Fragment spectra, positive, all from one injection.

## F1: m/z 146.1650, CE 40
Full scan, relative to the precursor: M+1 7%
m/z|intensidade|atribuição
57.0337|0.03|
58.0653|0.05|C3H8N+
72.0808|1.00|C4H10N+ (piece *CCCCN)
75.0916|0.06|C3H11N2+
84.0806|0.05|
112.1119|0.28|
129.1385|0.11|C7H17N2+
146.1653|0.08|precursor
Interpretation: Level 2: spermidine | C7H19N3 | [M+H]+ | C(N)CCCNCCCN. Class: Organic nitrogen compounds / Organonitrogen compounds. Elutes at 130 s.

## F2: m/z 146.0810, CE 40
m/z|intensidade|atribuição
57.0337|0.10|C3H5O+
58.0653|0.05|C3H8N+
72.0808|1.00|C4H10N+
75.0917|0.05|
84.0807|0.04|C5H10N+
112.1119|0.26|
129.1384|0.12|
146.0811|0.20|precursor
Interpretation: Likely formula C6H11NO3 ([M+H]+, ion C6H12NO3+). Class: Carboxylic acids and derivatives. Elutes at 147 s.

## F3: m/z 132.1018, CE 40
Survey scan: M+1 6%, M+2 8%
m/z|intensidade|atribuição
69.0700|0.06|C5H9+
86.0963|1.00|C5H12N+
114.0644|0.04|
Interpretation: Likely formula C6H13NO2 ([M+H]+, ion C6H14NO2+). Class: Carboxylic acids and derivatives. Elutes at 149 s.
Chance of each structure for C6H13NO2 [M+H]+: Isoleucine, CCC(C)C(N)C(=O)O, p=22% | Leucine, CC(C)CC(N)C(=O)O, p=12% | Norleucine, CCCCC(N)C(=O)O, p=4% | none of these, p=62%

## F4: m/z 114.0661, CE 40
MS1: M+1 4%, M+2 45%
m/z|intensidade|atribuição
62.0239|0.04|
67.0218|0.01|
71.0291|0.01|
86.0712|0.12|C3H8N3+
109.0984|0.02|
109.9267|0.01|
114.0661|1.00|precursor
Interpretation: Likely formula C4H7N3O ([M+H]+, ion C4H8N3O+). Elutes at 150 s.
Chance of each structure for C4H7N3O [M+H]+: Creatinine, CN1CC(=O)NC1=N, p=30% | Cc1[nH]c(N)nc1O (in silico), p=8% | none of these, p=62%

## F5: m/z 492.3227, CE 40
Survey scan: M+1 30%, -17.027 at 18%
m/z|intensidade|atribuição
57.0701|0.21|C4H9+
251.0465|1.00|C12H12O4P+
307.1090|0.99|C16H20O4P+
363.1714|0.39|C20H28O4P+
Interpretation: Ion formula probably C28H47NO4P+. Class: Organic phosphoric acids and derivatives. Elutes at 157 s.
Chance of each structure for C28H43O4P [M+NH4]+: bis(2,4-ditert-butylphenyl) hydrogen phosphate, CC(C)(C)c1ccc(OP(=O)(O)Oc2ccc(C(C)(C)C)cc2C(C)(C)C)c(C(C)(C)C)c1, p=12% | none of these, p=88%

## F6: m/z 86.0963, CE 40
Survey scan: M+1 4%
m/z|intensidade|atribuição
56.0496|0.06|C3H6N+
57.0574|0.25|
58.0652|0.10|C3H8N+
69.0334|0.04|
69.0699|0.62|C5H9+
86.0962|1.00|precursor
Interpretation: The ion is C5H12N+. Elutes at 159 s.

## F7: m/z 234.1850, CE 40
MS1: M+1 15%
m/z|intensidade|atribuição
57.0701|0.02|C4H9+
162.0906|0.01|C10H12NO+
178.1224|0.11|C11H16NO+
218.1537|0.03|C14H20NO+
234.1850|1.00|precursor
Interpretation: Likely formula C15H23NO ([M+H]+, ion C15H24NO+). Elutes at 186 s.
Chance of each structure for C15H23NO [M+H]+: 2,6-ditert-butyl-4-methanimidoylphenol, CC(C)(C)c1cc(C=N)cc(C(C)(C)C)c1O, p=18% | none of these, p=82%

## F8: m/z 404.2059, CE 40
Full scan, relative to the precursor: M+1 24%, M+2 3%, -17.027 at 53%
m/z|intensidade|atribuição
69.0335|0.19|C4H5O+
83.0490|0.07|C5H7O+
85.0283|0.06|C4H5O2+
93.0698|0.15|C7H9+
105.0698|1.00|C8H9+
111.0440|0.06|C6H7O2+
121.0647|0.53|C8H9O+
129.0542|0.05|C6H9O3+
175.0155|0.03|
Interpretation: Likely formula C22H26O6 ([M+NH4]+, ion C22H30NO6+). Elutes at 189 s.
Chance of each structure for C22H26O6 [M+NH4]+: Cc1ccc(C2OC3COC(c4ccc(C)cc4)OC3C(C(O)CO)O2)cc1, p=47% | Cc1ccc(C2OCC(C(O)C(O)C3COC(c4ccc(C)cc4)O3)O2)cc1, p=9% | Cc1ccccc1C1OC2COC(c3ccccc3C)OC2C(C(O)CO)O1, p=4% | Cc1ccc(C2OCC(C3OC(c4ccc(C)cc4)OC3C(O)CO)O2)cc1, p=3% | none of these, p=37%

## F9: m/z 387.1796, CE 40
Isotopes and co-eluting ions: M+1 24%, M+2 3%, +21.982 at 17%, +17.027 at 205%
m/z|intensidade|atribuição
69.0335|0.05|C4H5O+
83.0490|0.03|
93.0698|0.05|C7H9+
105.0697|1.00|C8H9+
121.0647|0.09|C8H9O+
175.0153|0.08|
Interpretation: Likely formula C22H26O6 ([M+H]+, ion C22H27O6+). Elutes at 191 s.
Chance of each structure for C22H26O6 [M+H]+: Cc1ccc(C2OC3COC(c4ccc(C)cc4)OC3C(C(O)CO)O2)cc1, p=51% | Cc1ccc(C2OCC(C3OC(c4ccc(C)cc4)OC3C(O)CO)O2)cc1, p=5% | Cc1ccc(C2OCC(C(O)C(O)C3COC(c4ccc(C)cc4)O3)O2)cc1, p=4% | none of these, p=40%

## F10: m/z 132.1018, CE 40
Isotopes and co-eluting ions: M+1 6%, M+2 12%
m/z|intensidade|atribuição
69.0699|0.06|C5H9+
86.0963|1.00|C5H12N+
114.0643|0.05|
132.1020|0.03|precursor
Interpretation: Likely formula C6H13NO2 ([M+H]+, ion C6H14NO2+). Class: Carboxylic acids and derivatives. Elutes at 196 s.
Chance of each structure for C6H13NO2 [M+H]+: Isoleucine, CCC(C)C(N)C(=O)O, p=22% | Leucine, CC(C)CC(N)C(=O)O, p=12% | Norleucine, CCCCC(N)C(=O)O, p=4% | none of these, p=62%

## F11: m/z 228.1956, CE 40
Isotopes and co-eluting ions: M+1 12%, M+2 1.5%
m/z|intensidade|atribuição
55.0546|0.18|C4H7+
57.0701|0.04|
67.0543|0.33|C5H7+
69.0699|0.19|C5H9+
79.0544|0.04|C6H7+
81.0698|0.43|C6H9+
83.0855|0.34|C6H11+
85.0647|0.04|C5H9O+
86.0599|0.04|
93.0696|0.09|C7H9+
95.0854|1.00|C7H11+
97.0649|0.04|C6H9O+
97.1011|0.16|C7H13+
107.0856|0.05|C8H11+
109.1011|0.48|C8H13+
111.0804|0.05|C7H11O+
119.0855|0.07|C9H11+
123.1170|0.07|C9H15+
133.1010|0.11|C10H13+
149.1323|0.04|
169.1432|0.07|
175.1475|0.10|C13H19+
Interpretation: The ion is C13H26NO2+. Elutes at 196 s.

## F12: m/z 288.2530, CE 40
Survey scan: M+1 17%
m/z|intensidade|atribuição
57.0701|0.08|C4H9+
70.0652|0.16|C4H8N+
71.0856|0.04|C5H11+
85.1011|0.03|C6H13+
88.0756|0.68|C4H10NO+
95.0854|0.04|C7H11+
106.0862|1.00|C4H12NO2+
227.2004|0.23|C14H27O2+
270.2423|0.04|C16H32NO2+
Interpretation: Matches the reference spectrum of Lauryl diethanolamide. Formula C16H33NO3, ion [M+H]+, structure C(CO)N(CCO)C(=O)CCCCCCCCCCC. The spectrum does not place double bonds or branches. Class: Fatty Acyls. Elutes at 196 s.

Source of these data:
Organism or sample type: Mus musculus
MS platform: Thermo Q Exactive Orbitrap
Study design: Mouse embryonic stem cell derived eye organoids were analysed by LC-MS/MS without isotopic labeling to document the natural abundance of isotopic carbons in metabolites. Three biologically independent samples were collected with no treatment.
This injection: material: embryonic stem cell derived eye organoids; extract: 80% methanol; treatment: none (no isotopic labeling); strain: Rx-GFP knock-in EB5 embryonic stem cell line; genotype: wild type
Project: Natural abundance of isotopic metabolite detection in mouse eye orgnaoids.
